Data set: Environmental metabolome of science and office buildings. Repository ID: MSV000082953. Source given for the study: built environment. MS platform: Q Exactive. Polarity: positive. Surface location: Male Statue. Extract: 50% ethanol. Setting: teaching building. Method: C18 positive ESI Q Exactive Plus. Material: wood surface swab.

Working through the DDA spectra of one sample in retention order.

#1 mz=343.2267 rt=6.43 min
[57.070, 21] [C4H9+] [81.070, 163] [C6H9+] [83.085, 23] [C6H11+] [95.085, 31] [C7H11+] [97.101, 21] [C7H13+] [105.034, 43] [C7H5O+] [107.049, 33] [C7H7O+] [107.085, 23] [C8H11+] [121.101, 20] [C9H13+] [133.101, 53] [C10H13+] [161.132, 21] [C12H17+] [163.075, 63] [C10H11O2+] [207.138, 26] [C13H19O2+] [343.226, 999] [C22H31O3+ precursor]
Assignment: Composition C22H31O3+; not identified further.

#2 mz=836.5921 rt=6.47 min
[71.086, 212] [C5H11+] [73.065, 98] [C4H9O+] [85.101, 237] [C6H13+] [87.044, 167] [C4H7O2+] [89.060, 999] [C4H9O2+] [117.091, 113] [C6H13O2+] [130.086, 63] [131.070, 45] [C6H11O3+] [133.086, 516] [C6H13O3+] [177.112, 201] [C8H17O4+] [221.138, 36] [229.216, 77] [C14H29O2+] [273.242, 49] [C16H33O3+] [836.597, 55] [C40H86NO16+ precursor]
Assignment: C40H86NO16+; most likely C40H82O16 as [M+NH4]+. No structure assigned. Likely class: Organooxygen compounds.
Chance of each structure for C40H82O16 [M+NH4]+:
- CCCCCCCCCCOCCOCCOCCOCCOCCOCCOCCOCCOCCOCCOCCOCCOCCOCCOCCO, p=0.43
- none of these, p=0.57

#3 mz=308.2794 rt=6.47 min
[57.070, 236] [C4H9+] [71.086, 296] [C5H11+] [81.070, 71] [C6H9+] [85.101, 258] [C6H13+] [89.060, 968] [95.086, 72] [C7H11+] [107.070, 75] [C4H11O3+] [109.101, 59] [C8H13+] [130.086, 55] [133.086, 280] [151.096, 999] [C6H15O4+] [193.122, 58] [291.195, 125] [291.254, 260]
Assignment: C16H38NO4+; most likely C16H34O4 as [M+NH4]+. No structure assigned. Likely class: Organooxygen compounds.
Chance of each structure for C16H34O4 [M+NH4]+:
- 2-[2-(2-decoxyethoxy)ethoxy]ethanol, CCCCCCCCCCOCCOCCOCCO, p=0.49
- 2-[2-[2-(8-methylnonoxy)ethoxy]ethoxy]ethanol, CC(C)CCCCCCCOCCOCCOCCO, p=0.14
- 2-[2-[2-(3-methylnonoxy)ethoxy]ethoxy]ethanol, CCCCCCC(C)CCOCCOCCOCCO, p=0.06
- 2-[2-[2-(7-methylnonoxy)ethoxy]ethoxy]ethanol, CCC(C)CCCCCCOCCOCCOCCO, p=0.04
- none of these, p=0.27

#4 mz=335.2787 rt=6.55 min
[57.070, 234] [C4H9+] [71.086, 307] [C5H11+] [81.070, 58] [C6H9+] [83.086, 49] [C6H11+] [85.101, 283] [C6H13+] [89.060, 999] [95.085, 60] [C7H11+] [107.070, 91] [C4H11O3+] [130.086, 76] [133.086, 361] [151.097, 71] [C6H15O4+] [177.112, 75] [195.123, 297] [C8H19O5+] [335.279, 96] [C18H39O5+ precursor]
Assignment: Composition C18H39O5+; not identified further. Likely class: Organooxygen compounds.

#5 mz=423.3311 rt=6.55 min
[57.070, 222] [C4H9+] [71.086, 253] [C5H11+] [73.065, 48] [C4H9O+] [81.070, 41] [C6H9+] [83.086, 53] [C6H11+] [85.101, 256] [C6H13+] [89.060, 999] [C4H9O2+] [95.086, 46] [C7H11+] [109.101, 46] [C8H13+] [130.086, 68] [133.086, 413] [C6H13O3+] [177.112, 120] [C8H17O4+] [213.185, 54] [C13H25O2+] [283.175, 68] [C12H27O7+]
Assignment: Composition C22H47O7+; not identified further. Likely class: Organooxygen compounds.

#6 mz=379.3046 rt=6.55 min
[57.070, 249] [C4H9+] [71.086, 280] [C5H11+] [73.065, 51] [C4H9O+] [81.070, 51] [C6H9+] [83.086, 56] [C6H11+] [85.101, 270] [C6H13+] [89.060, 999] [C4H9O2+] [95.086, 68] [C7H11+] [130.086, 73] [133.086, 504] [C6H13O3+] [177.112, 75] [C8H17O4+] [213.185, 81] [239.149, 137] [C10H23O6+] [379.302, 59] [C20H43O6+ precursor]
Assignment: Composition C20H43O6+; not identified further. Likely class: Organooxygen compounds.

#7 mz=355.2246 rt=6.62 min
[55.055, 226] [C4H7+] [57.070, 554] [C4H9+] [81.070, 64] [C6H9+] [83.085, 260] [C6H11+] [95.086, 72] [C7H11+] [98.984, 201] [H4O4P+] [101.096, 379] [C6H13O+] [107.070, 79] [C4H11O3+] [109.101, 95] [C8H13+] [143.010, 150] [C2H8O5P+] [199.073, 999] [C6H16O5P+] [255.135, 332] [C10H24O5P+] [299.162, 148] [C12H28O6P+ loss of C4H8] [355.220, 142]
Assignment: C16H36O6P+; most likely C16H35O6P as [M+H]+. No structure assigned.
Chance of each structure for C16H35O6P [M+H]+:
- CCCCOCCOP(=O)(OCCCC)OCCOCCCC (in silico), p=0.21
- none of these, p=0.79

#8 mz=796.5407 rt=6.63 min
[57.070, 435] [C4H9+] [87.044, 323] [C4H7O2+] [89.060, 999] [C4H9O2+] [121.065, 149] [C8H9O+] [131.070, 110] [C6H11O3+] [133.086, 649] [C6H13O3+] [147.080, 109] [C10H11O+] [149.096, 64] [C10H13O+] [165.091, 95] [C10H13O2+] [175.097, 85] [C8H15O4+] [177.112, 207] [C8H17O4+] [233.190, 240] [C16H25O+] [277.216, 281] [C18H29O2+] [779.517, 72] [C40H75O14+ loss of NH3]
Assignment: C40H78NO14+; most likely C40H74O14 as [M+NH4]+. No structure assigned. Likely class: Benzene and substituted derivatives.
Chance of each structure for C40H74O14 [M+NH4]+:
- Triton X-100.13, CC(C)(C)CC(C)(C)c1ccc(OCCOCCOCCOCCOCCOCCOCCOCCOCCOCCOCCOCCOCCO)cc1, p=0.48
- CCCCCCCCc1ccc(OCCOCCOCCOCCOCCOCCOCCOCCOCCOCCOCCOCCOCCO)cc1, p=0.15
- none of these, p=0.37

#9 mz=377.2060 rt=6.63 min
[57.070, 51] [C4H9+] [69.070, 55] [C5H9+] [71.086, 67] [C5H11+] [81.070, 63] [C6H9+] [89.060, 58] [C4H9O2+] [91.054, 56] [C7H7+] [95.086, 65] [C7H11+] [109.101, 56] [C8H13+] [146.982, 103] [C2H5NaO4P+] [221.055, 58] [C6H15NaO5P+] [277.117, 138] [C10H23NaO5P+] [297.240, 134] [C16H34NaO3+ loss of HPO3] [321.144, 88] [C12H27NaO6P+ loss of C4H8] [377.205, 999] [C16H35NaO6P+ precursor]
Assignment: C16H35NaO6P+; most likely C16H35O6P as [M+Na]+. No structure assigned.
Chance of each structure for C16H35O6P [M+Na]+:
- CCCCOCCOP(=O)(OCCCC)OCCOCCCC (in silico), p=0.18
- none of these, p=0.82

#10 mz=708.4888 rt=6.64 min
[57.070, 468] [C4H9+] [87.044, 236] [C4H7O2+] [89.060, 999] [C4H9O2+] [121.065, 168] [C8H9O+] [131.070, 100] [C6H11O3+] [133.086, 698] [C6H13O3+] [147.080, 122] [C10H11O+] [165.091, 110] [C10H13O2+] [175.097, 68] [C8H15O4+] [177.112, 226] [C8H17O4+] [233.190, 246] [C16H25O+] [277.216, 337] [C18H29O2+] [691.464, 116] [C36H67O12+ loss of NH3] [708.497, 134] [C36H70NO12+ precursor]
Assignment: Composition C36H70NO12+; not identified further. Likely class: Benzene and substituted derivatives.

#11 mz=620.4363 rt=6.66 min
[57.070, 470] [C4H9+] [87.044, 169] [C4H7O2+] [89.060, 999] [C4H9O2+] [121.065, 203] [C8H9O+] [131.070, 81] [C6H11O3+] [133.086, 732] [C6H13O3+] [147.080, 111] [C10H11O+] [165.091, 165] [C10H13O2+] [177.112, 242] [C8H17O4+] [233.190, 250] [C16H25O+] [277.216, 366] [C18H29O2+] [491.285, 85] [C24H43O10+] [603.410, 247] [C32H59O10+ loss of NH3] [620.442, 164] [C32H62NO10+ precursor]
Assignment: Composition C32H62NO10+; not identified further.

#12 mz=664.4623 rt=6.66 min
[57.070, 459] [C4H9+] [87.044, 225] [C4H7O2+] [89.060, 999] [C4H9O2+] [121.065, 165] [C8H9O+] [131.070, 94] [C6H11O3+] [133.086, 693] [C6H13O3+] [147.080, 116] [C10H11O+] [165.091, 144] [C10H13O2+] [177.112, 227] [C8H17O4+] [184.073, 133] [C9H12O4+•] [233.190, 255] [C16H25O+] [277.216, 340] [C18H29O2+] [647.438, 180] [C34H63O11+ loss of NH3] [664.471, 178]
Assignment: Composition C34H66NO11+; not identified further.

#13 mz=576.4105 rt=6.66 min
[57.070, 493] [C4H9+] [87.044, 146] [C4H7O2+] [89.060, 999] [C4H9O2+] [121.065, 247] [C8H9O+] [133.086, 737] [C6H13O3+] [147.080, 116] [C10H11O+] [165.091, 216] [C10H13O2+] [177.112, 244] [C8H17O4+] [233.190, 275] [C16H25O+] [277.216, 408] [C18H29O2+] [321.242, 89] [447.259, 164] [C22H39O9+] [559.384, 331] [C30H55O9+ loss of NH3] [576.417, 159] [C30H58NO9+ precursor]
Assignment: Composition C30H58NO9+; not identified further.

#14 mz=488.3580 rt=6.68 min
[57.070, 543] [C4H9+] [89.060, 999] [93.070, 164] [C7H9+] [121.065, 468] [C8H9O+] [133.086, 687] [147.080, 130] [C10H11O+] [165.091, 410] [C10H13O2+] [177.112, 210] [209.117, 143] [C12H17O3+] [233.190, 255] [C16H25O+] [277.216, 348] [359.206, 691] [C18H31O7+] [471.332, 575] [C26H47O7+ loss of NH3] [488.363, 105] [C26H50NO7+ precursor]
Assignment: Composition C26H50NO7+; not identified further. Likely class: Benzene and substituted derivatives.

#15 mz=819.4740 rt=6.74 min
[146.982, 167] [203.044, 39] [221.055, 57] [C6H15NaO5P+] [321.143, 182] [C12H27NaO6P+] [421.232, 999] [C18H39NaO7P+] [422.236, 103]
Assignment: Composition C36H78NaO14P2+; not identified further. Likely class: Organic phosphoric acids and derivatives.

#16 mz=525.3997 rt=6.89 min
[57.070, 260] [C4H9+] [71.086, 240] [C5H11+] [73.065, 67] [C4H9O+] [85.101, 232] [C6H13+] [87.044, 62] [C4H7O2+] [89.060, 999] [C4H9O2+] [97.101, 40] [C7H13+] [99.117, 36] [117.091, 47] [C6H13O2+] [130.086, 52] [133.086, 465] [C6H13O3+] [177.112, 128] [C8H17O4+] [243.232, 35]
Assignment: Composition C27H57O9+; not identified further. Likely class: Organooxygen compounds.

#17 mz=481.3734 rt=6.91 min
[57.070, 286] [C4H9+] [71.086, 268] [C5H11+] [73.065, 56] [C4H9O+] [85.101, 234] [C6H13+] [87.044, 47] [C4H7O2+] [89.060, 999] [C4H9O2+] [97.101, 64] [C7H13+] [99.117, 42] [C7H15+] [117.091, 41] [C6H13O2+] [130.086, 44] [133.086, 476] [C6H13O3+] [177.112, 128] [C8H17O4+] [227.200, 45] [C14H27O2+] [283.263, 549]
Assignment: C25H53O8+; most likely C25H52O8 as [M+H]+. No structure assigned. Likely class: Organooxygen compounds.
Chance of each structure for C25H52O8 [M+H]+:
- CCCCCCCCCCCOCCOCCOCCOCCOCCOCCOCCO, p=0.30
- none of these, p=0.70

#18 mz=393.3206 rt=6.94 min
[57.070, 297] [C4H9+] [71.086, 260] [C5H11+] [73.065, 41] [C4H9O+] [85.101, 229] [C6H13+] [89.060, 999] [97.101, 42] [C7H13+] [130.086, 60] [133.086, 477] [149.023, 54] [177.112, 84] [195.123, 40] [C8H19O5+] [227.200, 164] [239.149, 139] [C10H23O6+] [393.321, 50] [C21H45O6+ precursor]
Assignment: Composition C21H45O6+; not identified further.

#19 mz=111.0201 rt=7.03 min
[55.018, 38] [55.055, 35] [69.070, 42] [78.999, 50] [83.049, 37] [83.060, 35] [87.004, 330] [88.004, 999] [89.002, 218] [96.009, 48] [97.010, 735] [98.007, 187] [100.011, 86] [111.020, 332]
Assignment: Unassigned.

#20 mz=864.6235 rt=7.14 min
[71.086, 225] [C5H11+] [73.065, 99] [C4H9O+] [85.101, 168] [C6H13+] [87.044, 159] [C4H7O2+] [89.060, 999] [C4H9O2+] [97.101, 38] [117.091, 114] [C6H13O2+] [130.086, 44] [131.070, 45] [C6H11O3+] [133.086, 521] [C6H13O3+] [177.112, 191] [C8H17O4+] [257.247, 67] [C16H33O2+] [301.273, 48] [C18H37O3+] [864.626, 55] [C42H90NO16+ precursor]
Assignment: C42H90NO16+; most likely C42H86O16 as [M+NH4]+. No structure assigned. Likely class: Organooxygen compounds.
Chance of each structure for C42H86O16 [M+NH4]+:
- CCCCCCCCCCCCOCCOCCOCCOCCOCCOCCOCCOCCOCCOCCOCCOCCOCCOCCOCCO, p=0.30
- none of these, p=0.70

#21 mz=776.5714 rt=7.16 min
[57.070, 250] [C4H9+] [71.086, 246] [C5H11+] [73.065, 99] [C4H9O+] [85.101, 189] [C6H13+] [87.044, 124] [C4H7O2+] [89.060, 999] [C4H9O2+] [117.091, 103] [C6H13O2+] [130.086, 49] [133.086, 513] [C6H13O3+] [177.112, 189] [C8H17O4+] [221.138, 38] [257.247, 65] [C16H33O2+] [301.273, 43] [C18H37O3+] [776.573, 42] [C38H82NO14+ precursor]
Assignment: C38H82NO14+; most likely C38H78O14 as [M+NH4]+. No structure assigned. Likely class: Organooxygen compounds.
Chance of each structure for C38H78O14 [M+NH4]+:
- CCCCCCCCCCCCOCCOCCOCCOCCOCCOCCOCCOCCOCCOCCOCCOCCOCCO, p=0.47
- none of these, p=0.53

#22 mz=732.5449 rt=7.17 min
[57.070, 252] [C4H9+] [71.086, 250] [C5H11+] [73.065, 96] [C4H9O+] [85.101, 198] [C6H13+] [87.044, 110] [C4H7O2+] [89.060, 999] [C4H9O2+] [97.101, 43] [C7H13+] [117.091, 100] [C6H13O2+] [130.086, 52] [133.086, 512] [C6H13O3+] [177.112, 189] [C8H17O4+] [257.247, 66] [C16H33O2+] [301.273, 41] [C18H37O3+] [732.547, 43] [C36H78NO13+ precursor]
Assignment: C36H78NO13+; most likely C36H74O13 as [M+NH4]+. No structure assigned.
Chance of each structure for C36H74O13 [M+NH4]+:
- CCCCCCCCCCCCOCCOCCOCCOCCOCCOCCOCCOCCOCCOCCOCCOCCO, p=0.46
- none of these, p=0.54

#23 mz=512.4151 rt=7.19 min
[57.070, 102] [C4H9+] [59.049, 43] [71.086, 99] [C5H11+] [85.101, 58] [C6H13+] [87.044, 49] [C4H7O2+] [89.060, 999] [C4H9O2+] [130.086, 48] [133.086, 712] [C6H13O3+] [177.112, 203] [C8H17O4+] [239.148, 38] [C10H23O6+] [252.087, 42] [327.201, 511] [C14H31O8+] [328.204, 39] [433.246, 50]
Assignment: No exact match. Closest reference: Polidocanol, CCCCCCCCCCCCOCCOCCOCCOCCOCCOCCOCCOCCOCCO ([M+NH4]+ 600.4681), shifted by -88.0524 (-C4H8O2). 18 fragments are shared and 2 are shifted. Likely C26H54O8, observed as [M+NH4]+. The link is tentative.

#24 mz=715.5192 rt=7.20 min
[57.070, 270] [C4H9+] [71.086, 253] [C5H11+] [73.065, 99] [C4H9O+] [85.101, 184] [C6H13+] [87.044, 128] [C4H7O2+] [89.060, 999] [C4H9O2+] [97.101, 44] [C7H13+] [99.117, 31] [117.091, 98] [C6H13O2+] [130.086, 60] [131.070, 34] [133.086, 500] [C6H13O3+] [177.112, 148] [C8H17O4+] [257.248, 31]
Assignment: Composition C36H75O13+; not identified further. Likely class: Organooxygen compounds.

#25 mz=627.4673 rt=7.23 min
[57.070, 300] [C4H9+] [69.070, 32] [71.086, 288] [C5H11+] [73.065, 89] [C4H9O+] [83.086, 31] [85.101, 197] [C6H13+] [87.044, 86] [C4H7O2+] [89.060, 999] [C4H9O2+] [97.101, 46] [C7H13+] [99.117, 32] [117.091, 77] [C6H13O2+] [130.086, 49] [133.086, 464] [C6H13O3+] [177.112, 142] [C8H17O4+]
Assignment: Composition C32H67O11+; not identified further. Likely class: Organooxygen compounds.

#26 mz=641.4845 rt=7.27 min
[57.070, 434] [C4H9+] [69.070, 55] [C5H9+] [71.086, 450] [C5H11+] [73.065, 75] [C4H9O+] [85.101, 294] [C6H13+] [87.044, 113] [C4H7O2+] [89.060, 999] [C4H9O2+] [97.101, 51] [C7H13+] [99.117, 50] [C7H15+] [103.039, 99] [C4H7O3+] [117.091, 85] [C6H13O2+] [130.086, 70] [133.086, 616] [C6H13O3+] [177.112, 182] [C8H17O4+]
Assignment: Composition C33H69O11+; not identified further. Likely class: Organooxygen compounds.

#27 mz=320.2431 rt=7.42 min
[57.070, 270] [C4H9+] [71.013, 81] [C3H3O2+] [71.086, 188] [C5H11+] [81.070, 32] [85.101, 118] [C6H13+] [89.023, 999] [C3H5O3+] [89.060, 590] [C4H9O2+] [90.063, 37] [95.086, 33] [107.070, 42] [C4H11O3+] [130.086, 56] [133.086, 108] [C6H13O3+] [145.086, 664] [C7H13O3+] [151.096, 198] [C6H15O4+]
Assignment: Composition C16H34NO5+; not identified further.

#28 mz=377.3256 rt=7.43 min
[57.070, 520] [C4H9+] [69.070, 35] [71.086, 553] [C5H11+] [85.101, 374] [C6H13+] [87.044, 31] [89.060, 999] [99.117, 41] [C7H15+] [107.070, 90] [C4H11O3+] [130.086, 71] [133.086, 499] [151.096, 79] [C6H15O4+] [177.112, 101] [195.123, 613] [C8H19O5+] [377.326, 129] [C21H45O5+ precursor]
Assignment: Composition C21H45O5+; not identified further. Likely class: Organooxygen compounds.

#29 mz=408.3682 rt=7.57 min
[57.070, 453] [C4H9+] [71.086, 503] [C5H11+] [85.101, 355] [C6H13+] [87.044, 150] [C4H7O2+] [89.060, 999] [103.039, 131] [C4H7O3+] [107.070, 90] [C4H11O3+] [133.086, 442] [163.096, 271] [C7H15O4+] [177.112, 112] [191.092, 92] [195.123, 604] [C8H19O5+] [209.102, 204] [391.342, 590] [C22H47O5+ loss of NH3]
Assignment: C22H50NO5+; most likely C22H46O5 as [M+NH4]+. No structure assigned.
Chance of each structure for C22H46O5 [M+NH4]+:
- 2-[2-[2-(2-tetradecoxyethoxy)ethoxy]ethoxy]ethanol, CCCCCCCCCCCCCCOCCOCCOCCOCCO, p=0.43
- none of these, p=0.57

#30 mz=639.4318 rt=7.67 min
[72.081, 122] [C4H10N+] [86.096, 220] [C5H12N+] [89.060, 50] [100.112, 999] [C6H14N+] [146.117, 48] [C7H16NO2+] [172.133, 47] [C9H18NO2+] [228.159, 170] [C12H22NO3+] [285.217, 126] [C15H29N2O3+] [299.233, 239] [C16H31N2O3+] [327.228, 261] [C17H31N2O4+] [458.322, 67] [C23H44N3O6+] [611.437, 301] [C32H59N4O7+ loss of CO] [612.440, 61] [639.434, 175] [C33H59N4O8+ precursor]
Assignment: C33H59N4O8+; most likely C33H58N4O8 as [M+H]+. No structure assigned. Likely class: Peptidomimetics.
Chance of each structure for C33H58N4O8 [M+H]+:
- Sporidesmolide-I, CC(C)CC1N=C(O)C(C(C)C)N=C(O)C(C(C)C)OC(=O)C(CC(C)C)N(C)C(=O)C(C(C)C)N=C(O)C(C(C)C)OC1=O, p=0.30
- CC(C)CC1NC(=O)C(C(C)C)NC(=O)CC(C)COC(=O)C(CC(C)C)N(C)C(=O)C(C(C)C)NC(=O)C(C(C)C)OC1=O, p=0.15
- none of these, p=0.55

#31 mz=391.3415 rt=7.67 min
[57.070, 377] [C4H9+] [71.086, 429] [C5H11+] [83.085, 38] [85.101, 212] [C6H13+] [89.060, 999] [107.070, 84] [C4H11O3+] [130.086, 71] [133.086, 374] [149.023, 646] [151.096, 62] [C6H15O4+] [167.034, 94] [177.112, 71] [195.123, 271] [C8H19O5+] [391.343, 92] [C22H47O5+ precursor]
Assignment: C22H47O5+; most likely C22H46O5 as [M+H]+. No structure assigned. Likely class: Organooxygen compounds.
Chance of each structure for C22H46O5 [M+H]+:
- 2-[2-[2-(2-tetradecoxyethoxy)ethoxy]ethoxy]ethanol, CCCCCCCCCCCCCCOCCOCCOCCOCCO, p=0.46
- none of these, p=0.54

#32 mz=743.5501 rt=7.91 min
[57.070, 233] [C4H9+] [71.086, 258] [C5H11+] [73.065, 99] [C4H9O+] [83.085, 46] [C6H11+] [85.101, 178] [C6H13+] [87.044, 137] [C4H7O2+] [89.060, 999] [C4H9O2+] [97.101, 54] [C7H13+] [117.091, 96] [C6H13O2+] [130.086, 82] [133.086, 505] [C6H13O3+] [177.112, 155] [C8H17O4+] [269.247, 63] [C17H33O2+] [283.263, 45] [C18H35O2+]
Assignment: Composition C38H79O13+; not identified further. Likely class: Organooxygen compounds.

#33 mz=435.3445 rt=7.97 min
[57.070, 270] [C4H9+] [71.086, 294] [C5H11+] [81.070, 88] [C6H9+] [83.085, 86] [C6H11+] [85.101, 200] [C6H13+] [87.044, 88] [C4H7O2+] [89.060, 999] [95.085, 120] [C7H11+] [130.086, 81] [133.086, 540] [177.112, 82] [239.149, 266] [399.326, 119] [C27H43O2+ loss of 2 H2O] [417.338, 126] [C27H45O3+ loss of H2O]
Assignment: Composition C27H47O4+; not identified further.
Chance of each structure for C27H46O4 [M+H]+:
- cholest-7-en-3beta,5alpha,6alpha,9alpha-tetrol, CC(C)CCCC(C)C1CCC2C3=CC(O)C4(O)CC(O)CCC4(C)C3(O)CCC21C, p=0.05
- CC(C)CCCC(C)C1CCC2C3CC(=O)OC4(O)CC(O)CCC4(C)C3CCC12C (in silico), p=0.04
- CC(C)CCCC(C)C1CCC2C3OC(=O)CC4C(O)C(O)CCC4(C)C3CCC12C, p=0.04
- none of these, p=0.87
